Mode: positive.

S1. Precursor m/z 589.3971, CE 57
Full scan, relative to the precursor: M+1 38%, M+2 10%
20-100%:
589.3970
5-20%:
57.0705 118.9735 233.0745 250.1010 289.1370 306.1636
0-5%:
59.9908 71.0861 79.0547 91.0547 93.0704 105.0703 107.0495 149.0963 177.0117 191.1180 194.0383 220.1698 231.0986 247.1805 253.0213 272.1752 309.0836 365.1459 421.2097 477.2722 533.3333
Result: Ion C33H57N4OS2+, likely [M+H]+ of C33H56N4OS2; structure open. Observed at 0.4 min.
Structure candidates for C33H56N4OS2 [M+H]+, most likely first: CCCCCCCCSc1nc(Nc2cc(C(C)(C)C)c(O)c(C(C)(C)C)c2)nc(SCCCCCCCC)n1: 0.48; not listed: 0.52
Fragment ions: m/z 589.3970 precursor; m/z 477.2722 C25H41N4OS2+; m/z 421.2097 C21H33N4OS2+; m/z 306.1636 C16H24N3OS+; m/z 289.1370 C16H21N2OS+; m/z 253.0213 C9H9N4OS2+; m/z 250.1010 C12H16N3OS+; m/z 247.1805 C15H23N2O+; m/z 233.0745 C12H13N2OS+; m/z 231.0986 C10H19N2S2+; m/z 220.1698 C14H22NO+; m/z 194.0383 C8H8N3OS+; m/z 191.1180 C11H15N2O+; m/z 177.0117 C8H5N2OS+; m/z 149.0963 C10H13O+; m/z 118.9735 C2H3N2S2+; m/z 107.0495 C7H7O+; m/z 105.0703 C8H9+; m/z 93.0704 C7H9+; m/z 91.0547 C7H7+; m/z 79.0547 C6H7+; m/z 71.0861 C5H11+; m/z 59.9908 CH2NS+; m/z 57.0705 C4H9+

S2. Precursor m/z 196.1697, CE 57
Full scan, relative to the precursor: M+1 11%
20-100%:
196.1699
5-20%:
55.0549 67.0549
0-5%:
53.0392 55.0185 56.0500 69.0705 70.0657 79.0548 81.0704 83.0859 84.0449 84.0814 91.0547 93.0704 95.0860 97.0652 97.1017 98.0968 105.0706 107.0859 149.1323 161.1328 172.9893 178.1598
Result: Ion C12H22NO+, likely [M+H]+ of C12H21NO; structure open. Observed at 0.5 min.
Structure candidates for C12H21NO [M+H]+, most likely first: 5-[(E)-oct-1-enyl]pyrrolidin-2-one, CCCCCCC=CC1CCC(=O)N1: 0.16; not listed: 0.84
Fragment ions: m/z 196.1699 precursor; m/z 178.1598 C12H20N+; m/z 161.1328 C12H17+; m/z 149.1323 C11H17+; m/z 107.0859 C8H11+; m/z 105.0706 C8H9+; m/z 98.0968 C6H12N+; m/z 97.1017 C7H13+; m/z 97.0652 C6H9O+; m/z 95.0860 C7H11+; m/z 93.0704 C7H9+; m/z 91.0547 C7H7+; m/z 84.0814 C5H10N+; m/z 84.0449 C4H6NO+; m/z 83.0859 C6H11+; m/z 81.0704 C6H9+; m/z 79.0548 C6H7+; m/z 70.0657 C4H8N+; m/z 69.0705 C5H9+; m/z 67.0549 C5H7+; m/z 56.0500 C3H6N+; m/z 55.0549 C4H7+; m/z 55.0185 C3H3O+; m/z 53.0392 C4H5+

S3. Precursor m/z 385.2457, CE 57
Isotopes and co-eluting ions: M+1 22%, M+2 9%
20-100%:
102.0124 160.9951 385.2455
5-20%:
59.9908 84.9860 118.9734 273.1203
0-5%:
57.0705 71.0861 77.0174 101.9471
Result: Ion C19H37N4S2+, likely [M+H]+ of C19H36N4S2; structure open. Observed at 0.4 min.
Structure candidates for C19H36N4S2 [M+H]+, most likely first: 4,6-bis(octylsulfanyl)-1,3,5-triazin-2-amine, CCCCCCCCSc1nc(N)nc(SCCCCCCCC)n1: 0.27; 6-(dioctylamino)-1H-1,3,5-triazine-2,4-dithione, CCCCCCCCN(CCCCCCCC)c1nc(=S)[nH]c(=S)[nH]1: 0.15; not listed: 0.58
Fragment ions: m/z 385.2455 precursor; m/z 273.1203 C11H21N4S2+; m/z 118.9734 C2H3N2S2+; m/z 101.9471 C2NS2+; m/z 84.9860 C2HN2S+; m/z 71.0861 C5H11+; m/z 59.9908 CH2NS+; m/z 57.0705 C4H9+

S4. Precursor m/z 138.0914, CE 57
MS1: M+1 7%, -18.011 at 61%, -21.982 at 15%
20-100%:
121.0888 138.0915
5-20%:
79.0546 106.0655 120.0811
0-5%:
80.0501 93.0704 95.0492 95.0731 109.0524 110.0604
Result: Composition C8H12NO+; not identified further. Observed at 0.7 min.
Fragment ions: m/z 138.0915 precursor; m/z 121.0888 C8H11N+•; m/z 120.0811 C8H10N+; m/z 110.0604 C6H8NO+; m/z 106.0655 C7H8N+; m/z 93.0704 C7H9+; m/z 79.0546 C6H7+

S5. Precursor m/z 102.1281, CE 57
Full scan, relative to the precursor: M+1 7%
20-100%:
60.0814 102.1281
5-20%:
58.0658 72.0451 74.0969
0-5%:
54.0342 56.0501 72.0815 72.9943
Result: Composition C6H16N+; not identified further. Observed at 0.4 min.
Fragment ions: m/z 102.1281 precursor; m/z 74.0969 C4H12N+; m/z 72.0815 C4H10N+; m/z 60.0814 C3H10N+; m/z 58.0658 C3H8N+

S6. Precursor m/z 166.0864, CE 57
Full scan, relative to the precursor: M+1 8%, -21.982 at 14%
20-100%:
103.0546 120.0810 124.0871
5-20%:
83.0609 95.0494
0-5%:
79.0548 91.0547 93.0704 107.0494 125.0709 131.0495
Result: Best structure, with high confidence: Phenylalanine, NC(Cc1ccccc1)C(=O)O (C9H11NO2, [M+H]+). Observed at 0.6 min.
Structure candidates for C9H11NO2 [M+H]+, most likely first: Phenylalanine, NC(Cc1ccccc1)C(=O)O: 0.92; not listed: 0.08
Fragment ions: m/z 120.0810 C8H10N+ phenylalanine immonium; m/z 103.0546 C8H7+; m/z 95.0494 C6H7O+

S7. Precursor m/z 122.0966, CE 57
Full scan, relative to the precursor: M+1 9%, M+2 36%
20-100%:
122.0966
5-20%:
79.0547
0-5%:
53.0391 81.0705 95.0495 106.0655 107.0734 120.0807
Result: Ion C8H12N+, likely [M+H]+ of C8H11N; structure open. Observed at 0.8 min.
Structure candidates for C8H11N [M+H]+, most likely first: 2,4,6-Trimethylpyridine, Cc1cc(C)nc(C)c1: 0.48; 2,3,6-trimethylpyridine, Cc1ccc(C)c(C)n1: 0.06; not listed: 0.46
Fragment ions: m/z 122.0966 precursor; m/z 107.0734 C7H9N+•; m/z 106.0655 C7H8N+; m/z 81.0705 C6H9+; m/z 79.0547 C6H7+; m/z 53.0391 C4H5+

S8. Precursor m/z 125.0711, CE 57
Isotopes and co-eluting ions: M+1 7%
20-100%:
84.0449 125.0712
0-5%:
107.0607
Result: Composition C6H9N2O+; not identified further. Class: Diazines. Observed at 0.7 min.
Fragment ions: m/z 125.0712 precursor; m/z 84.0449 C4H6NO+

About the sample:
Instrument: Thermo Q Exactive HF hybrid Orbitrap
Run type: blank
Dataset: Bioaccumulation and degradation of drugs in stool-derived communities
